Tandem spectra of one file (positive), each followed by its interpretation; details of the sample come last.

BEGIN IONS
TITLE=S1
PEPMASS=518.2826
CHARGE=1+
318.1667 14 C13H24N3O6+
286.1402 6 C12H20N3O5+
272.1584 7
247.1288 14 C10H19N2O5+
229.1205 6
201.1234 45 C9H17N2O3+
187.0715 16 C7H11N2O4+
174.0157 5
173.1286 100 C8H17N2O2+
159.0756 9 C6H11N2O3+
141.0655 15 C6H9N2O2+
132.1017 21 C6H14NO2+
128.1070 5 C7H14NO+
126.0911 6 C7H12NO+
101.0707 7 C4H9N2O+
86.1016 5
86.0962 31 C5H12N+
74.0597 7 C3H8NO+
72.0806 14 C4H10N+
70.0650 15 C4H8N+
END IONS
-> Likely formula C22H39N5O9 ([M+H]+, ion C22H40N5O9+). RT = 3.5 min

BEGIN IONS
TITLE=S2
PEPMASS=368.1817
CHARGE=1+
368.1813 36 C17H26N3O6+ (precursor)
322.1760 8 C16H24N3O4+
284.0880 34 C11H14N3O6+
238.0823 100 C10H12N3O4+
222.0874 2
192.0766 17 C9H10N3O2+
165.1388 3
END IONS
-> Best ion formula, uncertain: C17H26N3O6+. RT = 3.5 min

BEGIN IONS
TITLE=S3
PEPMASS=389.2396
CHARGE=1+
291.6908 2
219.1345 19 C9H19N2O4+
205.0965 2
201.1234 15 C9H17N2O3+
189.1237 7 C8H17N2O3+
187.1077 3
173.1286 100 C8H17N2O2+
171.1128 5 C8H15N2O2+
159.1125 4
157.0971 5 C7H13N2O2+
155.1184 2
143.1179 36 C7H15N2O+
132.1017 16 C6H14NO2+
129.1022 5 C6H13N2O+
128.1068 9 C7H14NO+
101.0707 9 C4H9N2O+
86.0961 17 C5H12N+
84.0440 4 C4H6NO+
74.0599 4 C3H8NO+
72.0805 37 C4H10N+
70.0649 15 C4H8N+
END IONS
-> Likely formula C17H32N4O6 ([M+H]+, ion C17H33N4O6+). RT = 3.5 min

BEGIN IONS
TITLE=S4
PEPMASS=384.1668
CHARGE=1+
180.0770 45 C8H10N3O2+
179.0932 3
152.0818 83 C7H10N3O+
134.0712 2
111.0553 4
110.0711 100 C5H8N3+
END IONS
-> Likely formula C19H21N5O4 ([M+H]+, ion C19H22N5O4+). Likely class: Carboxylic acids and derivatives. RT = 3.4 min.
Chance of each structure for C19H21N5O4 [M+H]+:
- CC(=O)NC(Cc1cnc[nH]1)C(=O)NC(Cc1c[nH]c2ccccc12)C(=O)O (in silico), p=0.21
- none of these, p=0.79

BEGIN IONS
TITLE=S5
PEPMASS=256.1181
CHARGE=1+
238.1079 32 C12H16NO4+
220.0973 49 C12H14NO3+
210.1130 19 C11H16NO3+
192.1020 100 C11H14NO2+
182.0823 12
178.0863 10 C10H12NO2+
164.1072 51 C10H14NO+
164.0716 10
152.0700 14 C8H10NO2+
150.0920 6 C9H12NO+
149.9210 4
148.1120 6 C10H14N+
136.1120 7 C9H14N+
136.0756 18 C8H10NO+
135.0441 22 C8H7O2+
132.0589 4
130.9344 5
125.0596 45 C7H9O2+
124.0758 60 C7H10NO+
109.0645 5 C7H9O+
108.0809 6 C7H10N+
107.0494 10 C7H7O+
97.0651 5 C6H9O+
87.0438 19 C4H7O2+
86.0961 5 C5H12N+
86.0599 49 C4H8NO+
84.0441 5 C4H6NO+
81.0697 6 C6H9+
79.0544 7 C6H7+
72.0806 7 C4H10N+
69.0333 21 C4H5O+
63.9795 4
57.0696 4 C4H9+
END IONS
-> Likely formula C12H17NO5 ([M+H]+, ion C12H18NO5+). RT = 3.5 min

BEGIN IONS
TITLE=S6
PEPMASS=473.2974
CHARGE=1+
470.4618 4
395.8226 4
318.1648 6 C13H24N3O6+
283.1295 4
261.1449 50 C11H21N2O5+
253.1780 5
215.1384 5 C10H19N2O3+
214.9745 4
213.1605 28 C11H21N2O2+
189.0865 4 C7H13N2O4+
185.1651 56 C10H21N2O+
148.0605 17 C5H10NO4+
135.8866 4
130.0500 8 C5H8NO3+
127.0870 4 C6H11N2O+
126.0912 17 C7H12NO+
86.0962 100 C5H12N+
84.0806 11 C5H10N+
84.0441 7 C4H6NO+
72.0805 13 C4H10N+
70.0649 19 C4H8N+
69.0696 5 C5H9+
END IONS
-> Likely formula C22H40N4O7 ([M+H]+, ion C22H41N4O7+). RT = 3.5 min

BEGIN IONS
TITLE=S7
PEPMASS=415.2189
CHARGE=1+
415.2193 5 C18H31N4O7+ (precursor)
296.1613 2
268.1657 9 C13H22N3O3+
260.1242 63 C10H18N3O5+
243.1341 3
242.1135 11 C10H16N3O4+
225.1236 12 C11H17N2O3+
217.0821 11 C8H13N2O5+
213.0869 2
195.0760 3
187.0717 3
173.0922 100 C7H13N2O3+
171.0763 3
156.1018 7 C8H14NO2+
155.1178 12 C8H15N2O+
131.0815 5 C5H11N2O2+
130.0498 40 C5H8NO3+
128.1069 22 C7H14NO+
113.0708 3
102.0548 2
86.0963 50 C5H12N+
84.0443 2
74.0599 2
70.0650 5 C4H8N+
END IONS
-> Composition C18H31N4O7+; not identified further. RT = 3.4 min

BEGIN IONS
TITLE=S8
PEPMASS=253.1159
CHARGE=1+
253.1166 20 C10H18N2NaO4+ (precursor)
235.1081 6
189.1050 2
175.0871 6 C10H11N2O+
161.1074 7 C10H13N2+
154.0845 2
147.0923 5 C9H11N2+
140.0320 100 C4H7NNaO3+
132.0804 2
99.0804 15 C6H11O+
95.0863 2
95.0501 3
84.0808 4
70.0649 2
67.0539 2
END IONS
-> Likely formula C10H18N2O4 ([M+Na]+, ion C10H18N2NaO4+). RT = 3.4 min

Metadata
Sample origin: Amycolatopsis japonicum
Acquired on: Orbitrap ID-X
Preparation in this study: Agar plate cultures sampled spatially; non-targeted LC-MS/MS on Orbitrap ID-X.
Run details: setting: agar plate
Dataset: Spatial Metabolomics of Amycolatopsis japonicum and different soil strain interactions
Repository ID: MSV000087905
